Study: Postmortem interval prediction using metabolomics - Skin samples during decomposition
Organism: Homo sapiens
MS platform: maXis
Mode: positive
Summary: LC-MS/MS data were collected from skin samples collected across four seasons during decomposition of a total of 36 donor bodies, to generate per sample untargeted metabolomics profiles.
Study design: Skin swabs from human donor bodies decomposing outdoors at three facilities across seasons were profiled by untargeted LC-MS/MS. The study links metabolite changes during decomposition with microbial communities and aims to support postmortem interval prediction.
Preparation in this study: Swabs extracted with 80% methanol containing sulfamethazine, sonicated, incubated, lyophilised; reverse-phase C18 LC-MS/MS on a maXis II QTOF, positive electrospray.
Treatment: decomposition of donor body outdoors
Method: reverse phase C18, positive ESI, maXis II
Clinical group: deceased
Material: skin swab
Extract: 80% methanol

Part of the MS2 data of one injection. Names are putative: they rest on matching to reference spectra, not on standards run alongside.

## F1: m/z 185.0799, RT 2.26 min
• 185.080 : 999 C9H13O4+ (precursor)
• 153.054 : 440 C8H9O3+
• 154.063 : 101
• 125.065 : 48
• 155.001 : 45
• 167.103 : 45
• 168.104 : 44
• 95.082 : 34
• 170.059 : 34
• 170.034 : 33
• 169.076 : 29
• 152.975 : 28
• 122.034 : 13
Interpretation: Ion formula C9H13O4+; adduct and structure open. Possibly formed in the source. Estimated probability 0.99.

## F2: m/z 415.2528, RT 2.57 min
• 415.251 : 999 C18H39O10+ (precursor)
• 133.087 : 481 C6H13O3+
• 177.113 : 262 C8H17O4+
• 89.060 : 195 C4H9O2+
• 371.230 : 88 C16H35O9+
• 283.179 : 84
• 221.144 : 83
• 178.122 : 67
• 133.055 : 60
• 327.163 : 45
• 413.162 : 43
• 265.158 : 41
• 90.062 : 37
• 110.958 : 30
• 307.000 : 30
• 339.955 : 29
• 217.058 : 28
• 134.090 : 26
• 195.066 : 26
• 228.099 : 26
• 283.040 : 26
• 195.122 : 25 C8H19O5+
• 91.074 : 25 C4H11O2+
• 371.072 : 25
• 233.091 : 24
• 196.957 : 24
• 133.034 : 22
• 263.107 : 22
• 372.198 : 22
• 89.033 : 20
• 91.053 : 20
• 179.119 : 20
• 131.072 : 19
• 178.075 : 19
• 135.908 : 19
• 239.149 : 19 C10H23O6+
Interpretation: Tentative: Nonaethylene glycol (C18H38O10, [M+H]+), OCCOCCOCCOCCOCCOCCOCCOCCOCCO, or a close isomer. (Organic oxygen compounds > Organooxygen compounds)

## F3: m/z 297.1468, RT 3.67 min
• 133.065 : 999 C9H9O+
• 107.050 : 733 C7H7O+
• 191.103 : 364
• 297.146 : 317 C19H21O3+ (precursor)
• 177.092 : 300 C11H13O2+
• 134.072 : 159
• 295.148 : 124
• 281.179 : 81
• 279.123 : 80
• 155.108 : 65 C9H15O2+
• 183.147 : 65
• 199.114 : 64 C14H15O+
• 211.078 : 61 C14H11O2+
• 199.157 : 58
• 133.022 : 57
• 192.116 : 57
• 108.050 : 56
• 181.121 : 56 C11H17O2+
• 157.093 : 55
• 133.960 : 55
• 279.199 : 54
• 95.090 : 51
• 135.125 : 49
• 189.127 : 49 C13H17O+
• 108.041 : 48
• 218.081 : 48
• 277.219 : 47
• 197.009 : 46
• 257.197 : 45
• 239.136 : 43
• 249.130 : 43
• 149.050 : 42
• 148.853 : 41
• 178.099 : 41
• 238.100 : 41
• 105.074 : 38
Interpretation: Ion formula C19H21O3+; adduct and structure open. Estimated probability 1.00.
Candidates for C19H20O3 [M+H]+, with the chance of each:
1,7-bis(4-hydroxyphenyl)-6-hepten-3-one, O=C(CCC=Cc1ccc(O)cc1)CCc1ccc(O)cc1 11%
something else 89%

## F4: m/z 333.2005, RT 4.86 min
• 149.061 : 999 C9H9O2+
• 333.203 : 788
• 279.234 : 177
• 150.064 : 96
• 93.067 : 68
• 296.225 : 67
• 198.155 : 66
• 211.160 : 66
• 293.079 : 66
• 331.200 : 66
• 295.221 : 65
• 163.103 : 63
• 297.244 : 63
• 299.214 : 61
• 137.138 : 60
• 273.172 : 59
• 113.101 : 58
• 279.204 : 58
• 95.088 : 57
• 128.147 : 57
• 127.113 : 55 C8H15O+
• 167.113 : 55
• 259.198 : 54
• 140.114 : 53
• 296.245 : 52
• 151.086 : 50
• 265.145 : 50
• 221.100 : 49
• 331.125 : 49
• 96.080 : 48
• 325.132 : 48
• 105.030 : 47 C5H6NaO+
• 279.179 : 47
• 313.305 : 46
• 262.115 : 45
• 277.206 : 45
Interpretation: Ion formula C18H30NaO4+; adduct and structure open. Another ion of the same compound would help confirm this. Estimated probability 0.93.

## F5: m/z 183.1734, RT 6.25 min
• 95.087 : 999 C7H11+
• 183.173 : 617 C12H23O+ (precursor)
• 109.101 : 480 C8H13+
• 83.088 : 252
• 97.100 : 205 C7H13+
• 85.101 : 166 C6H13+
• 81.071 : 159 C6H9+
• 85.089 : 152
• 165.157 : 134
• 96.089 : 127
• 99.119 : 109
• 97.073 : 103
• 166.165 : 98
• 110.095 : 96
• 93.067 : 94
• 165.088 : 80
• 97.982 : 78
• 123.115 : 78 C9H15+
• 109.069 : 76
• 95.053 : 72
• 147.119 : 71
• 165.130 : 62
• 159.975 : 50
• 166.110 : 49
• 159.954 : 43
Interpretation: Ion C12H23O+, likely [M+H]+ of C12H22O; structure open. Estimated probability 0.91.
Candidates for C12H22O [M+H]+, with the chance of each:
Geosmin, CC1CCCC2(C)CCCCC12O 38%
CC12CCCCCC1CC(O)CC2 3%
something else 59%
